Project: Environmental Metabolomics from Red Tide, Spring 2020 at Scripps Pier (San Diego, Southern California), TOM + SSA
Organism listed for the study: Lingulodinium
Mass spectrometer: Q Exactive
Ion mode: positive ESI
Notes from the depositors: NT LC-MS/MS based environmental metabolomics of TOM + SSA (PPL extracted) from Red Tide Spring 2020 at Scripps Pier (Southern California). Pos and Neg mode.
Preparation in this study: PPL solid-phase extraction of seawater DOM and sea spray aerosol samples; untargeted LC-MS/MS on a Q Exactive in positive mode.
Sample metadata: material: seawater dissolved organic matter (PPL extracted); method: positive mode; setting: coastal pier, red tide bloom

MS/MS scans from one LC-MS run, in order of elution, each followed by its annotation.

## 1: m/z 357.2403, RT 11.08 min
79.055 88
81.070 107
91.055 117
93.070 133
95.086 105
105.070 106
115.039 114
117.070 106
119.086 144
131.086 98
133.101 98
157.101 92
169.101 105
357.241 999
Ion formula C21H34NaO3+; adduct and structure open. Another ion of the same compound would help confirm this.
Fragment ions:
79.055 = C6H7+
81.070 = C6H9+
91.055 = C7H7+
93.070 = C7H9+
95.086 = C7H11+
105.070 = C8H9+
115.039 = C5H7O3+
117.070 = C9H9+
119.086 = C9H11+
131.086 = C10H11+
133.101 = C10H13+
157.101 = C12H13+
169.101 = C13H13+
357.241 = C21H34NaO3+ precursor

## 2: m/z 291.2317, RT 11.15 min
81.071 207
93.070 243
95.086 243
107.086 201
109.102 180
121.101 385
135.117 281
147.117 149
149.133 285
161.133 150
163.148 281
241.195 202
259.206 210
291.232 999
Ion formula C19H31O2+; adduct and structure open.
Fragment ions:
81.071 = C6H9+
93.070 = C7H9+
95.086 = C7H11+
107.086 = C8H11+
109.102 = C8H13+
121.101 = C9H13+
135.117 = C10H15+
147.117 = C11H15+
149.133 = C11H17+
161.133 = C12H17+
163.148 = C12H19+
241.195 = C18H25+
259.206 = C18H27O+
291.232 = C19H31O2+ precursor

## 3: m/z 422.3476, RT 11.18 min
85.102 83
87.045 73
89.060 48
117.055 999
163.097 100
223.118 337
Ion formula C22H48NO6+; adduct and structure open. Class: Carboxylic acids and derivatives.
Fragment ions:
85.102 = C6H13+
87.045 = C4H7O2+
117.055 = C5H9O3+
163.097 = C7H15O4+
223.118 = C9H19O6+

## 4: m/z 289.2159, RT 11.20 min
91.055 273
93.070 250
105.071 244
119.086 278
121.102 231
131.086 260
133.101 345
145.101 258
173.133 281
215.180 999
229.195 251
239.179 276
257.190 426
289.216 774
Ion formula C19H29O2+; adduct and structure open.
Fragment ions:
91.055 = C7H7+
93.070 = C7H9+
105.071 = C8H9+
119.086 = C9H11+
121.102 = C9H13+
131.086 = C10H11+
133.101 = C10H13+
145.101 = C11H13+
173.133 = C13H17+
215.180 = C16H23+
229.195 = C17H25+
239.179 = C18H23+
257.190 = C18H25O+
289.216 = C19H29O2+ precursor

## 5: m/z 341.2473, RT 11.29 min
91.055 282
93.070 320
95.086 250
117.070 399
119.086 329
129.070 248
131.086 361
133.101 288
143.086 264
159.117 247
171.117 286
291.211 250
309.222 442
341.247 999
Ion formula C23H33O2+; adduct and structure open.
Fragment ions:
91.055 = C7H7+
93.070 = C7H9+
95.086 = C7H11+
117.070 = C9H9+
119.086 = C9H11+
129.070 = C10H9+
131.086 = C10H11+
133.101 = C10H13+
143.086 = C11H11+
159.117 = C12H15+
171.117 = C13H15+
291.211 = C22H27+
309.222 = C22H29O+
341.247 = C23H33O2+ precursor

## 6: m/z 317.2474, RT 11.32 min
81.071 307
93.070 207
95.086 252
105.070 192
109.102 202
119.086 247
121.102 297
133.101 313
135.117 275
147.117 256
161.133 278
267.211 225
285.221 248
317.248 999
Ion formula C21H33O2+; adduct and structure open.
Fragment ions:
81.071 = C6H9+
93.070 = C7H9+
95.086 = C7H11+
105.070 = C8H9+
109.102 = C8H13+
119.086 = C9H11+
121.102 = C9H13+
133.101 = C10H13+
135.117 = C10H15+
147.117 = C11H15+
161.133 = C12H17+
267.211 = C20H27+
285.221 = C20H29O+
317.248 = C21H33O2+ precursor

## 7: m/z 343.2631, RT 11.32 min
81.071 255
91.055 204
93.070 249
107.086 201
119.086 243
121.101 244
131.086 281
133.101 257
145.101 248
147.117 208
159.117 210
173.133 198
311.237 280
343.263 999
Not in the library, but it fragments like FA 22:6 offset by +14.0157 = +CH2. Ion C23H35O2+, neutral C23H34O2. Reads as one more CH2 (methylated form or homolog). Treat the relationship as a lead only.
Fragment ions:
81.071 = C6H9+
91.055 = C7H7+
93.070 = C7H9+
107.086 = C8H11+
119.086 = C9H11+
121.101 = C9H13+
131.086 = C10H11+
133.101 = C10H13+
145.101 = C11H13+
147.117 = C11H15+
159.117 = C12H15+
173.133 = C13H17+
311.237 = C22H31O+
343.263 = C23H35O2+ precursor

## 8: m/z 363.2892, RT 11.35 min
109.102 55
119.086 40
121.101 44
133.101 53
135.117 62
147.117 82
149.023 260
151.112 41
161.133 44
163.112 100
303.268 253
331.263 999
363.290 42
Ion formula C23H39O3+; adduct and structure open.
Fragment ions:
109.102 = C8H13+
119.086 = C9H11+
121.101 = C9H13+
133.101 = C10H13+
135.117 = C10H15+
147.117 = C11H15+
151.112 = C10H15O+
161.133 = C12H17+
163.112 = C11H15O+
303.268 = C21H35O+
331.263 = C22H35O2+
363.290 = C23H39O3+ precursor

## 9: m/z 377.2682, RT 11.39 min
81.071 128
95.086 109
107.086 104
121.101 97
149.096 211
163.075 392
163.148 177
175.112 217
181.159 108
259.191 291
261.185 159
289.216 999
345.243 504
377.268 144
Ion C23H37O4+, likely [M+H]+ of C23H36O4; structure open.
Fragment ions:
81.071 = C6H9+
95.086 = C7H11+
107.086 = C8H11+
121.101 = C9H13+
149.096 = C10H13O+
163.075 = C10H11O2+
163.148 = C12H19+
175.112 = C12H15O+
181.159 = C12H21O+
259.191 = C14H27O4+
261.185 = C17H25O2+
289.216 = C19H29O2+
345.243 = C22H33O3+
377.268 = C23H37O4+ precursor

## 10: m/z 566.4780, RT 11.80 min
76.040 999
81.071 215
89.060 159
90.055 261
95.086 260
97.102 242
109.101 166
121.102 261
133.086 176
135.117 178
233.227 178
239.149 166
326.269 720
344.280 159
Ion C34H64NO5+, likely [M+H]+ of C34H63NO5; structure open. Class: Carboxylic acids and derivatives.
Fragment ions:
76.040 = C2H6NO2+
81.071 = C6H9+
90.055 = C3H8NO2+
95.086 = C7H11+
97.102 = C7H13+
109.101 = C8H13+
121.102 = C9H13+
135.117 = C10H15+
233.227 = C17H29+
326.269 = C19H36NO3+
344.280 = C19H38NO4+
Possible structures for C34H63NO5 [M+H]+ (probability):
CC(C)CCCCCCCC=CCCC(=O)OC(CCCCCCCCCCCC(C)C)CC(=O)NCC(=O)O (0.19)
CCCCCC=CCCCCCCCC(=O)OC(CCCCCCCC)CCCCCCCC(=O)NCC(=O)O (0.06)
other (0.75)

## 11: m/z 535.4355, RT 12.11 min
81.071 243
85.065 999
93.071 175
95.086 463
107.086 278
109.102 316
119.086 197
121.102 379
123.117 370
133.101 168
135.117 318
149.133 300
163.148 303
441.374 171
Tentative composition C33H59O5+.
Fragment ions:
81.071 = C6H9+
85.065 = C5H9O+
93.071 = C7H9+
95.086 = C7H11+
107.086 = C8H11+
109.102 = C8H13+
119.086 = C9H11+
121.102 = C9H13+
123.117 = C9H15+
133.101 = C10H13+
135.117 = C10H15+
149.133 = C11H17+
163.148 = C12H19+
441.374 = C30H49O2+

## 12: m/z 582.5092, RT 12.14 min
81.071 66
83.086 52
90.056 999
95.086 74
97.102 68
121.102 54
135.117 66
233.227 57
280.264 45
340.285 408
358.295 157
Ion formula C35H68NO5+; adduct and structure open. Class: Carboxylic acids and derivatives.
Fragment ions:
81.071 = C6H9+
83.086 = C6H11+
90.056 = C3H8NO2+
95.086 = C7H11+
97.102 = C7H13+
121.102 = C9H13+
135.117 = C10H15+
233.227 = C17H29+
280.264 = C18H34NO+
340.285 = C20H38NO3+
358.295 = C20H40NO4+

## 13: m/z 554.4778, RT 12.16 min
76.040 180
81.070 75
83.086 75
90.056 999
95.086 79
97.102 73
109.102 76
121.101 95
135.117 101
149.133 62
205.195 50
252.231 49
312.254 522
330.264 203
Ion C33H64NO5+, likely [M+H]+ of C33H63NO5; structure open. Class: Carboxylic acids and derivatives.
Fragment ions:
76.040 = C2H6NO2+
81.070 = C6H9+
83.086 = C6H11+
90.056 = C3H8NO2+
95.086 = C7H11+
97.102 = C7H13+
109.102 = C8H13+
121.101 = C9H13+
135.117 = C10H15+
149.133 = C11H17+
205.195 = C15H25+
312.254 = C18H34NO3+
330.264 = C18H36NO4+
Possible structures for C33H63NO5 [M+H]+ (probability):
COC(=O)CNC(=O)CC(CCCCCCCCCC(C)C)OC(=O)CCCCCCCCCCCC(C)C (in silico) (0.21)
other (0.79)

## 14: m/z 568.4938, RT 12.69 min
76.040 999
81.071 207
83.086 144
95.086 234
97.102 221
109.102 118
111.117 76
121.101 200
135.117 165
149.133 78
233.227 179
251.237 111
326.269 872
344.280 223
Ion C34H66NO5+, likely [M+H]+ of C34H65NO5; structure open. Class: Carboxylic acids and derivatives.
Fragment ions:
76.040 = C2H6NO2+
81.071 = C6H9+
83.086 = C6H11+
95.086 = C7H11+
97.102 = C7H13+
109.102 = C8H13+
111.117 = C8H15+
121.101 = C9H13+
135.117 = C10H15+
149.133 = C11H17+
233.227 = C17H29+
251.237 = C17H31O+
326.269 = C19H36NO3+
344.280 = C19H38NO4+
Possible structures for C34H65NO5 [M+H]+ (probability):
CC(C)CCCCCCCCCCCC(=O)OC(CCCCCCCCCCCC(C)C)CC(=O)NCC(=O)O (0.48)
other (0.52)

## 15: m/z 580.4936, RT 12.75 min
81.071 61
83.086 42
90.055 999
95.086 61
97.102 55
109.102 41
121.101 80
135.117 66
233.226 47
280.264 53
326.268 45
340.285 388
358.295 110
Ion formula C35H66NO5+; adduct and structure open. Class: Carboxylic acids and derivatives.
Fragment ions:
81.071 = C6H9+
83.086 = C6H11+
90.055 = C3H8NO2+
95.086 = C7H11+
97.102 = C7H13+
109.102 = C8H13+
121.101 = C9H13+
135.117 = C10H15+
233.226 = C17H29+
280.264 = C18H34NO+
340.285 = C20H38NO3+
358.295 = C20H40NO4+

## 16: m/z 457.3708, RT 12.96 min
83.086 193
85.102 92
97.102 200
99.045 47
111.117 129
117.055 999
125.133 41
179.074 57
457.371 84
Level 4: C27H52O3S | [M+H]+.
Fragment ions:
83.086 = C6H11+
85.102 = C6H13+
97.102 = C7H13+
99.045 = C5H7O2+
111.117 = C8H15+
117.055 = C5H9O3+
125.133 = C9H17+
179.074 = C7H15O3S+
457.371 = C27H53O3S+ precursor

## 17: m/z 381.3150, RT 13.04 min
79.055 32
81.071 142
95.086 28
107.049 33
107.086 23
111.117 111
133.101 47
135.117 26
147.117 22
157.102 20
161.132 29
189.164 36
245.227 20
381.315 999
Ion formula C27H41O+; adduct and structure open. Class: Steroids and steroid derivatives.
Fragment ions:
79.055 = C6H7+
81.071 = C6H9+
95.086 = C7H11+
107.049 = C7H7O+
107.086 = C8H11+
111.117 = C8H15+
133.101 = C10H13+
135.117 = C10H15+
147.117 = C11H15+
157.102 = C12H13+
161.132 = C12H17+
189.164 = C14H21+
245.227 = C18H29+
381.315 = C27H41O+ precursor

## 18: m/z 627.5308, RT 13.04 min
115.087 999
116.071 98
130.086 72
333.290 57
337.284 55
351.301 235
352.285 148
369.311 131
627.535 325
Ion C36H71N2O6+, likely [M+H]+ of C36H70N2O6; structure open. Class: Carboxylic acids and derivatives.
Fragment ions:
115.087 = C5H11N2O+
116.071 = C5H10NO2+
130.086 = C6H12NO2+
333.290 = C21H37N2O+
337.284 = C20H37N2O2+
351.301 = C21H39N2O2+
352.285 = C21H38NO3+
369.311 = C21H41N2O3+
627.535 = C36H71N2O6+ precursor

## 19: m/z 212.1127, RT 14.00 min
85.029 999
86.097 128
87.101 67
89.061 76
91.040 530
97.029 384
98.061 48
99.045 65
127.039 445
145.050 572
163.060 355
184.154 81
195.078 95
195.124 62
Ion C7H18NO6+, likely [M+NH4]+ of C7H14O6; structure open. Class: Organooxygen compounds.
Fragment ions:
85.029 = C4H5O2+
89.061 = C4H9O2+
91.040 = C3H7O3+
97.029 = C5H5O2+
99.045 = C5H7O2+
127.039 = C6H7O3+
145.050 = C6H9O4+
163.060 = C6H11O5+
Possible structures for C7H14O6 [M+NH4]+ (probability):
Methyl beta-galactoside, COC1OC(CO)C(O)C(O)C1O (0.43)
1-(5-hydroxy-4-methoxy-1,3-dioxan-2-yl)ethane-1,2-diol, COC1OC(C(O)CO)OCC1O (0.11)
other (0.46)
